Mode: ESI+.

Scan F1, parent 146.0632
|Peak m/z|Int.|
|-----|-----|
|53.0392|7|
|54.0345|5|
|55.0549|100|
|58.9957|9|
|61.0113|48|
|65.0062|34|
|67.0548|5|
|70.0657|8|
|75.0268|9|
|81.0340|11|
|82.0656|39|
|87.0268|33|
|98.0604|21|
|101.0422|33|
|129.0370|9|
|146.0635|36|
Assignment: Composition C6H12NOS+; not identified further. Class: Sulfoxides. (p = 1.00). It comes off at 253 s.
Peak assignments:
53.0392 C4H5+ (C2H7NOS lost)
54.0345 C3H4N+ (C3H8OS lost)
55.0549 C4H7+ (C2H5NOS lost)
58.9957 C2H3S+ (C4H9NO lost)
61.0113 C2H5S+ (C4H7NO lost)
65.0062 CH5OS+ (C5H7N lost)
67.0548 C5H7+ (CH5NOS lost)
70.0657 C4H8N+ (C2H4OS lost)
75.0268 C3H7S+ (C3H5NO lost)
81.0340 C5H5O+ (CH7NS lost)
82.0656 C5H8N+ (CH4OS lost)
87.0268 C4H7S+ (C2H5NO lost)
98.0604 C5H8NO+ (CH4S lost)
101.0422 C5H9S+ (CH3NO lost)
129.0370 C6H9OS+ (NH3 lost)
146.0635 C6H12NOS+ (precursor)

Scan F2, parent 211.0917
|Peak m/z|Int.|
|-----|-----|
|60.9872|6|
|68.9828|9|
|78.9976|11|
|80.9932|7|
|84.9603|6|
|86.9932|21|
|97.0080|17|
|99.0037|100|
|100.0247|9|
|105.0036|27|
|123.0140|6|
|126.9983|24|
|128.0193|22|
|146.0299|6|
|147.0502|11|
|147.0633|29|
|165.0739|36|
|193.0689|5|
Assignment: No confident match or formula. It comes off at 265 s.

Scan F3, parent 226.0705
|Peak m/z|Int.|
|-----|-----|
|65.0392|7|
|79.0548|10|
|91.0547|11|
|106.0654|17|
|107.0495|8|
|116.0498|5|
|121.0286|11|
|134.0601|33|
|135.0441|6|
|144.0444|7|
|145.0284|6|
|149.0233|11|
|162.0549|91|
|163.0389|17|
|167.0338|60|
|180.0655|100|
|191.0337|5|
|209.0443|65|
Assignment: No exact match. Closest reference: dopa, NC(Cc1ccc(O)c(O)c1)C(=O)O ([M+H]+ 198.0761), shifted by +27.9949 (+CO). Ion C10H12NO5+, neutral C10H11NO5. Treat the relationship as a lead only. It comes off at 277 s.
Peak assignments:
65.0392 C5H5+
79.0548 C6H7+
91.0547 C7H7+
106.0654 C7H8N+
107.0495 C7H7O+
121.0286 C7H5O2+
134.0601 C8H8NO+ (C2H4O4 lost)
135.0441 C8H7O2+ (C2H5NO3 lost)
145.0284 C9H5O2+ (CH7NO3 lost)
162.0549 C9H8NO2+ (CH2O2 + H2O lost)
163.0389 C9H7O3+ (CH5NO2 lost)
167.0338 C8H7O4+ (C2H5NO lost)
180.0655 C9H10NO3+ (CH2O2 lost)
191.0337 C10H7O4+ (H2O + NH3 lost)
209.0443 C10H9O5+ (NH3 lost)

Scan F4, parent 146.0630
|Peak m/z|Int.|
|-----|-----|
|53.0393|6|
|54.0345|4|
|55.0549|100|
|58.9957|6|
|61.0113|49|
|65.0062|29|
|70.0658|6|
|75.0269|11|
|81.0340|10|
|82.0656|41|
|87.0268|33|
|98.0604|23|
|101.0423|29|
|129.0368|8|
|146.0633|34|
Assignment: Composition C6H12NOS+; not identified further. Class: Sulfoxides. (p = 1.00). It comes off at 264 s.
Peak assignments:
53.0393 C4H5+ (C2H7NOS lost)
54.0345 C3H4N+ (C3H8OS lost)
55.0549 C4H7+ (C2H5NOS lost)
58.9957 C2H3S+ (C4H9NO lost)
61.0113 C2H5S+ (C4H7NO lost)
65.0062 CH5OS+ (C5H7N lost)
70.0658 C4H8N+ (C2H4OS lost)
75.0269 C3H7S+ (C3H5NO lost)
81.0340 C5H5O+ (CH7NS lost)
82.0656 C5H8N+ (CH4OS lost)
87.0268 C4H7S+ (C2H5NO lost)
98.0604 C5H8NO+ (CH4S lost)
101.0423 C5H9S+ (CH3NO lost)
129.0368 C6H9OS+ (NH3 lost)
146.0633 C6H12NOS+ (precursor)

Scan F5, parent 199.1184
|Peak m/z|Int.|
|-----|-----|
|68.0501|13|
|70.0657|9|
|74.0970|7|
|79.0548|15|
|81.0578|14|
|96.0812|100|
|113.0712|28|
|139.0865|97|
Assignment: C8H15N4O2+; most likely C8H14N4O2 as [M+H]+. No structure assigned. (p = 0.96). It comes off at 246 s.
Candidates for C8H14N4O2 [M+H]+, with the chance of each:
CC1NC(=O)NC2NC(=O)NC(C)C12: 11%
other: 89%
Peak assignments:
68.0501 C4H6N+
70.0657 C4H8N+
74.0970 C4H12N+
79.0548 C6H7+
96.0812 C6H10N+
113.0712 C5H9N2O+ (C3H6N2O lost)
139.0865 C7H11N2O+ (CH4N2O lost)

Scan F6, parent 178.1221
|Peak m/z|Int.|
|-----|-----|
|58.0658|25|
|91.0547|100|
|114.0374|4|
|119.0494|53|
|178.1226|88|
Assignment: Composition C11H16NO+; not identified further. (p = 1.00). It comes off at 267 s.
Candidates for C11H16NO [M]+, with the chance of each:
trimethyl-(2-oxo-1-phenylethyl)azanium, C[N+](C)(C)C(C=O)c1ccccc1: 9%
(4-formylphenyl)methyl-trimethylazanium, C[N+](C)(C)Cc1ccc(C=O)cc1: 9%
trimethyl(phenacyl)azanium, C[N+](C)(C)CC(=O)c1ccccc1: 7%
other: 75%
Peak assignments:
58.0658 C3H8N+
91.0547 C7H7+ (C4H9NO lost)
119.0494 C8H7O+ (C3H9N lost)
178.1226 C11H16NO+ (precursor)

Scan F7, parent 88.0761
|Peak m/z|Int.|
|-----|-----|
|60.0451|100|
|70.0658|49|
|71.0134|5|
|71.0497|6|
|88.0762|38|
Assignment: C4H10NO+; most likely C4H9NO as [M+H]+. No structure assigned. (p = 0.91). It comes off at 258 s.
Candidates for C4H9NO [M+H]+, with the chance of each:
N-ethylacetamide, CCNC(C)=O: 41%
3-methylazetidin-2-ol, CC1CNC1O: 6%
1-methylazetidin-2-ol, CN1CCC1O: 6%
2-methylazetidin-2-ol, CC1(O)CCN1: 4%
other: 43%
Peak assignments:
60.0451 C2H6NO+ (C2H4 lost)
70.0658 C4H8N+ (H2O lost)
71.0497 C4H7O+ (NH3 lost)
88.0762 C4H10NO+ (precursor)

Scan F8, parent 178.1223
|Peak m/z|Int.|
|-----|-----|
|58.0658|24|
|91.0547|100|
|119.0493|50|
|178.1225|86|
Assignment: Composition C11H16NO+; not identified further. (p = 1.00). It comes off at 255 s.
Candidates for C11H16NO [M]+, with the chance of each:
trimethyl-(2-oxo-1-phenylethyl)azanium, C[N+](C)(C)C(C=O)c1ccccc1: 9%
(4-formylphenyl)methyl-trimethylazanium, C[N+](C)(C)Cc1ccc(C=O)cc1: 9%
trimethyl(phenacyl)azanium, C[N+](C)(C)CC(=O)c1ccccc1: 7%
other: 75%
Peak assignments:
58.0658 C3H8N+
91.0547 C7H7+ (C4H9NO lost)
119.0493 C8H7O+ (C3H9N lost)
178.1225 C11H16NO+ (precursor)

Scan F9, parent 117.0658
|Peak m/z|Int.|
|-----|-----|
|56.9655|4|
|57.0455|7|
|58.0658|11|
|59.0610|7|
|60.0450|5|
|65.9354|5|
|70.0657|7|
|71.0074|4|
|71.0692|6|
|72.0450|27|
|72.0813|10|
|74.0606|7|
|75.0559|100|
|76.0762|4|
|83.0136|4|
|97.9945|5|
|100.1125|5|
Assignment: C4H9N2O2+; most likely C4H8N2O2 as [M+H]+. No structure assigned. Class: Carboxylic acids and derivatives. (p = 0.93). It comes off at 279 s.
Candidates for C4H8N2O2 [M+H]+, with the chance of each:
N-Acetylglycinamide, CC(=O)NCC(N)=O: 14%
CC(=O)NNC(C)=O: 13%
other: 73%
Peak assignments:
57.0455 C2H5N2+ (C2H4O2 lost)
58.0658 C3H8N+ (CHNO2 lost)
59.0610 C2H7N2+ (C2H2O2 lost)
60.0450 C2H6NO+ (C2H3NO lost)
72.0450 C3H6NO+ (CH3NO lost)
74.0606 C3H8NO+ (HNCO lost)
75.0559 C2H7N2O+ (C2H2O lost)

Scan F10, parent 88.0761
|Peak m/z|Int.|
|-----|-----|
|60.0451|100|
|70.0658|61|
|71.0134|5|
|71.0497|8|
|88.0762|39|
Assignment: C4H10NO+; most likely C4H9NO as [M+H]+. No structure assigned. (p = 0.91). It comes off at 280 s.
Candidates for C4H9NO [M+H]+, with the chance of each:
N-ethylacetamide, CCNC(C)=O: 41%
3-methylazetidin-2-ol, CC1CNC1O: 6%
1-methylazetidin-2-ol, CN1CCC1O: 6%
2-methylazetidin-2-ol, CC1(O)CCN1: 4%
other: 43%
Peak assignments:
60.0451 C2H6NO+ (C2H4 lost)
70.0658 C4H8N+ (H2O lost)
71.0497 C4H7O+ (NH3 lost)
88.0762 C4H10NO+ (precursor)

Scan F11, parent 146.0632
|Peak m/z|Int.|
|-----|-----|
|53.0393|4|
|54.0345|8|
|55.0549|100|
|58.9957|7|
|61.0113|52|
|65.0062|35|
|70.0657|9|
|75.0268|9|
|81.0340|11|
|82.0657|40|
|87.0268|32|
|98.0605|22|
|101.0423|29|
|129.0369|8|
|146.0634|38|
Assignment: Composition C6H12NOS+; not identified further. Class: Sulfoxides. (p = 1.00). It comes off at 241 s.
Peak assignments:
53.0393 C4H5+ (C2H7NOS lost)
54.0345 C3H4N+ (C3H8OS lost)
55.0549 C4H7+ (C2H5NOS lost)
58.9957 C2H3S+ (C4H9NO lost)
61.0113 C2H5S+ (C4H7NO lost)
65.0062 CH5OS+ (C5H7N lost)
70.0657 C4H8N+ (C2H4OS lost)
75.0268 C3H7S+ (C3H5NO lost)
81.0340 C5H5O+ (CH7NS lost)
82.0657 C5H8N+ (CH4OS lost)
87.0268 C4H7S+ (C2H5NO lost)
98.0605 C5H8NO+ (CH4S lost)
101.0423 C5H9S+ (CH3NO lost)
129.0369 C6H9OS+ (NH3 lost)
146.0634 C6H12NOS+ (precursor)

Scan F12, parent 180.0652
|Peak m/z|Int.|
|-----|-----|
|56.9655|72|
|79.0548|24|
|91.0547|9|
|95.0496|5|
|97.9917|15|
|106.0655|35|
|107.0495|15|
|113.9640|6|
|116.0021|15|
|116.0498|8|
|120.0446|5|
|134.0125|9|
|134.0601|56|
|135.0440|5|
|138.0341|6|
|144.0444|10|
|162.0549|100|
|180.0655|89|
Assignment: Composition C9H10NO3+; not identified further. May be an in-source fragment. (p = 0.99). It comes off at 279 s.
Peak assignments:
79.0548 C6H7+
91.0547 C7H7+ (C2H3NO3 lost)
95.0496 C6H7O+ (C3H3NO2 lost)
106.0655 C7H8N+ (C2H2O3 lost)
107.0495 C7H7O+ (C2H3NO2 lost)
116.0498 C8H6N+ (CH2O2 + H2O lost)
120.0446 C7H6NO+ (C2H4O2 lost)
134.0601 C8H8NO+ (CH2O2 lost)
135.0440 C8H7O2+ (CH3NO lost)
144.0444 C9H6NO+ (2 H2O lost)
162.0549 C9H8NO2+ (H2O lost)
180.0655 C9H10NO3+ (precursor)

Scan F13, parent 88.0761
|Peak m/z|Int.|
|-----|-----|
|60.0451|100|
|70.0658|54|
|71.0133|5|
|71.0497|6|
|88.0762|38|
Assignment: C4H10NO+; most likely C4H9NO as [M+H]+. No structure assigned. (p = 0.91). It comes off at 269 s.
Candidates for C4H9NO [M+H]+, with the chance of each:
N-ethylacetamide, CCNC(C)=O: 41%
3-methylazetidin-2-ol, CC1CNC1O: 6%
1-methylazetidin-2-ol, CN1CCC1O: 6%
2-methylazetidin-2-ol, CC1(O)CCN1: 4%
other: 43%
Peak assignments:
60.0451 C2H6NO+ (C2H4 lost)
70.0658 C4H8N+ (H2O lost)
71.0497 C4H7O+ (NH3 lost)
88.0762 C4H10NO+ (precursor)

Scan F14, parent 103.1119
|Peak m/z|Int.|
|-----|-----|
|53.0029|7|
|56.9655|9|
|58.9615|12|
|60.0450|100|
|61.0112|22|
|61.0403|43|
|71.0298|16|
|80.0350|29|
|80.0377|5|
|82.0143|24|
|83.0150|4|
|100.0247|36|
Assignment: Unassigned. It comes off at 256 s.

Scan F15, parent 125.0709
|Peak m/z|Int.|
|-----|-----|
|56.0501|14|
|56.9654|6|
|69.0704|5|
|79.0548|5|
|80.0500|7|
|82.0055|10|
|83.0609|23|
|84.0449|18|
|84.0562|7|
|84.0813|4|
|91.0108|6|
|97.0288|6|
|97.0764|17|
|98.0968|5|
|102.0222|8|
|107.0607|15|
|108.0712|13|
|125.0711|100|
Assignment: Composition C6H9N2O+; not identified further. (p = 0.94). It comes off at 278 s.
Peak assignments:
56.0501 C3H6N+ (C3H3NO lost)
69.0704 C5H9+ (CN2O lost)
80.0500 C5H6N+ (CH3NO lost)
83.0609 C4H7N2+ (C2H2O lost)
84.0449 C4H6NO+ (C2H3N lost)
97.0764 C5H9N2+ (CO lost)
107.0607 C6H7N2+ (H2O lost)
125.0711 C6H9N2O+ (precursor)

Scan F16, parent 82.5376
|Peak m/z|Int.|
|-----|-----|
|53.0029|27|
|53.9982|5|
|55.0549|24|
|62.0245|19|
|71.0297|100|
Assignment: Unassigned. It comes off at 261 s.

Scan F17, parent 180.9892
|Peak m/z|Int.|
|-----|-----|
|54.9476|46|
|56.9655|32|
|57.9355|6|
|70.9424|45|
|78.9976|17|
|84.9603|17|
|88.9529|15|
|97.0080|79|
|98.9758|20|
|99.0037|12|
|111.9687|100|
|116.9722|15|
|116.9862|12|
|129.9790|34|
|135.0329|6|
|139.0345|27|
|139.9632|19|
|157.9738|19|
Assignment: No confident match or formula. It comes off at 257 s.

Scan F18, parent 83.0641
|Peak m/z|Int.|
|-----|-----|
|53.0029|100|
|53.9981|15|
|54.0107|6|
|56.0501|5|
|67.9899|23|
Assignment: Unknown. It comes off at 257 s.

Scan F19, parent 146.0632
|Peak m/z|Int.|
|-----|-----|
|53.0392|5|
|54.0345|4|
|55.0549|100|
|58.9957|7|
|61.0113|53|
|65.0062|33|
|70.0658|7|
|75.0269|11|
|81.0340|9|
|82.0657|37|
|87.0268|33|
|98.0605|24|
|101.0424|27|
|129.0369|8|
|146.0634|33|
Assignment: Composition C6H12NOS+; not identified further. Class: Sulfoxides. (p = 1.00). It comes off at 280 s.
Peak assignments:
53.0392 C4H5+ (C2H7NOS lost)
54.0345 C3H4N+ (C3H8OS lost)
55.0549 C4H7+ (C2H5NOS lost)
58.9957 C2H3S+ (C4H9NO lost)
61.0113 C2H5S+ (C4H7NO lost)
65.0062 CH5OS+ (C5H7N lost)
70.0658 C4H8N+ (C2H4OS lost)
75.0269 C3H7S+ (C3H5NO lost)
81.0340 C5H5O+ (CH7NS lost)
82.0657 C5H8N+ (CH4OS lost)
87.0268 C4H7S+ (C2H5NO lost)
98.0605 C5H8NO+ (CH4S lost)
101.0424 C5H9S+ (CH3NO lost)
129.0369 C6H9OS+ (NH3 lost)
146.0634 C6H12NOS+ (precursor)

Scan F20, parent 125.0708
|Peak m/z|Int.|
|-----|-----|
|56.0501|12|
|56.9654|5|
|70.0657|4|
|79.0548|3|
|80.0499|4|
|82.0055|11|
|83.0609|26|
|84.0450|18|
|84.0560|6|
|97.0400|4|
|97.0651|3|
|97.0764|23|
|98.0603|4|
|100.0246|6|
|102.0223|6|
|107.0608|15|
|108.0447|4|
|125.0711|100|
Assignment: Composition C6H9N2O+; not identified further. (p = 0.94). It comes off at 260 s.
Peak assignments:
56.0501 C3H6N+ (C3H3NO lost)
70.0657 C4H8N+ (C2HNO lost)
80.0499 C5H6N+ (CH3NO lost)
83.0609 C4H7N2+ (C2H2O lost)
84.0450 C4H6NO+ (C2H3N lost)
97.0400 C4H5N2O+ (C2H4 lost)
97.0764 C5H9N2+ (CO lost)
98.0603 C5H8NO+ (HCN lost)
107.0608 C6H7N2+ (H2O lost)
108.0447 C6H6NO+ (NH3 lost)
125.0711 C6H9N2O+ (precursor)

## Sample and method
Sample origin: Arabidopsis thaliana
Instrument: Q Exactive
Preparation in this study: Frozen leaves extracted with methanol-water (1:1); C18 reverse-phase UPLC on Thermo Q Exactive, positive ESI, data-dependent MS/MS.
Material: leaves
Time: 0 h after wounding
Treatment: wounding
Extract: methanol-water (1:1)
Genotype: wild type (Col)
Setting: far-red enriched light
Method: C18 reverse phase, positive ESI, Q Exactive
Dataset: Athaliana WT mutant 0-6h positive mode
